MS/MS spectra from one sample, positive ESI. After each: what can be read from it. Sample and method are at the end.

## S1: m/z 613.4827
peak 55.055 / 20 C4H7+ | peak 67.055 / 60 C5H7+ |
peak 69.071 / 22 C5H9+ | peak 79.055 / 35 C6H7+ |
peak 81.071 / 68 C6H9+ | peak 91.055 / 27 C7H7+ |
peak 93.071 / 41 C7H9+ | peak 95.086 / 54 C7H11+ |
peak 105.070 / 26 C8H9+ | peak 107.086 / 30 C8H11+ |
peak 109.102 / 29 C8H13+ | peak 119.086 / 28 C9H11+ |
peak 121.102 / 24 C9H13+ | peak 131.086 / 23 C10H11+ |
peak 133.101 / 24 C10H13+ | peak 135.117 / 19 C10H15+ |
peak 145.101 / 20 C11H13+ | peak 613.483 / 100 C39H65O5+ (precursor)
Which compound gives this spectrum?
C39H65O5+; most likely C39H64O5 as [M+H]+. No structure assigned. Class: Glycerolipids. Confidence 0.98. CE 27.5.

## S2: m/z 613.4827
peak 55.055 / 15 C4H7+ | peak 67.055 / 45 C5H7+ |
peak 69.071 / 16 C5H9+ | peak 79.055 / 28 C6H7+ |
peak 81.071 / 53 C6H9+ | peak 91.055 / 23 C7H7+ |
peak 93.070 / 34 C7H9+ | peak 95.086 / 42 C7H11+ |
peak 105.070 / 24 C8H9+ | peak 107.086 / 22 C8H11+ |
peak 109.102 / 23 C8H13+ | peak 119.086 / 22 C9H11+ |
peak 121.101 / 17 C9H13+ | peak 131.086 / 17 C10H11+ |
peak 133.101 / 20 C10H13+ | peak 135.117 / 15 C10H15+ |
peak 145.101 / 16 C11H13+ | peak 613.483 / 100 C39H65O5+ (precursor)
Best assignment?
C39H65O5+; most likely C39H64O5 as [M+H]+. No structure assigned. Class: Glycerolipids. Confidence 0.98. CE 27.5.

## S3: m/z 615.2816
peak 409.205 / 6 | peak 423.220 / 5 |
peak 453.188 / 11 | peak 467.207 / 5 |
peak 468.216 / 21 | peak 479.249 / 4 |
peak 511.271 / 6 | peak 539.265 / 5 C32H35N4O4+ (loss of C2H4O3) |
peak 555.261 / 100 C32H35N4O5+ (loss of C2H4O2) | peak 556.262 / 4 |
peak 583.256 / 45 C33H35N4O6+ (loss of CH4O) | peak 587.284 / 7 |
peak 615.282 / 12 C34H39N4O7+ (precursor)
What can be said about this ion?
C34H39N4O7+; most likely C34H38N4O7 as [M+H]+. No structure assigned. Class: Tetrapyrroles and derivatives. Confidence 0.90. CE 27.5.

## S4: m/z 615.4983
peak 55.055 / 20 C4H7+ | peak 67.055 / 51 C5H7+ |
peak 69.071 / 22 C5H9+ | peak 79.055 / 28 C6H7+ |
peak 81.071 / 51 C6H9+ | peak 91.055 / 20 C7H7+ |
peak 93.070 / 35 C7H9+ | peak 95.086 / 45 C7H11+ |
peak 105.070 / 21 C8H9+ | peak 107.086 / 23 C8H11+ |
peak 109.102 / 21 C8H13+ | peak 119.086 / 21 C9H11+ |
peak 121.101 / 18 C9H13+ | peak 133.101 / 15 C10H13+ |
peak 135.117 / 14 C10H15+ | peak 337.274 / 14 C21H37O3+ |
peak 597.489 / 15 C39H65O4+ (loss of H2O) | peak 615.498 / 100 C39H67O5+ (precursor)
Identity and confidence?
C39H67O5+; most likely C39H66O5 as [M+H]+. No structure assigned. Class: Glycerolipids. Confidence 0.96. CE 27.5.

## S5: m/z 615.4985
peak 55.055 / 18 C4H7+ | peak 67.055 / 46 C5H7+ |
peak 69.071 / 23 C5H9+ | peak 79.055 / 26 C6H7+ |
peak 81.071 / 48 C6H9+ | peak 83.086 / 13 C6H11+ |
peak 91.055 / 19 C7H7+ | peak 93.070 / 35 C7H9+ |
peak 95.086 / 43 C7H11+ | peak 105.070 / 19 C8H9+ |
peak 107.086 / 19 C8H11+ | peak 109.102 / 19 C8H13+ |
peak 119.086 / 21 C9H11+ | peak 121.101 / 20 C9H13+ |
peak 131.086 / 13 C10H11+ | peak 133.101 / 15 C10H13+ |
peak 135.117 / 12 C10H15+ | peak 615.498 / 100 C39H67O5+ (precursor)
Identity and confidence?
C39H67O5+; most likely C39H66O5 as [M+H]+. No structure assigned. Confidence 0.96. CE 27.5.

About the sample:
Source given for the study: Ficus carica
Instrument: Q Exactive
Data set: Reference metabolome of Ficus carica, several tissues, redundant spectra removed
